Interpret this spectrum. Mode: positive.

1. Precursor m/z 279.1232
[119.0858,29%] C9H11+
[131.0858,34%] C10H11+
[145.1013,44%] C11H13+
[159.0806,55%] C11H11O+
[159.1170,50%] C12H15+
[163.0753,30%] C10H11O2+
[173.0963,43%] C12H13O+
[173.1327,35%] C13H17+
[177.0910,41%] C11H13O2+
[187.0756,42%] C12H11O2+
[187.1120,45%] C13H15O+
[191.1068,37%] C12H15O2+
[201.0912,48%] C13H13O2+
[201.1277,58%] C14H17O+
[203.1067,31%] C13H15O2+
[205.0860,51%] C12H13O3+
[205.1223,35%] C13H17O2+
[219.0671,40%] C12H11O4+
[219.1017,100%] C13H15O3+
[219.1375,61%]
[233.1174,30%] C14H17O3+
[233.1536,39%]
[247.0605,39%]
[247.0972,55%] C14H15O4+
[247.1336,53%]
[261.1129,32%] C15H17O4+
[261.1491,51%]
[279.1229,48%] C15H19O5+ (precursor)
Interpretation: Composition C15H19O5+; not identified further. (p = 1.00). Observed at 273 s.

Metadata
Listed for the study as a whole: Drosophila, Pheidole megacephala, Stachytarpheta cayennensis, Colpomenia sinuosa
Mass spectrometer: Q Exactive
Sample: material: seawater dissolved organic matter; method: C18 reverse phase, positive mode, Q Exactive; latitude and longitude as deposited: 21.64 N, 158.06 W; extract: methanol (100%)
Dataset: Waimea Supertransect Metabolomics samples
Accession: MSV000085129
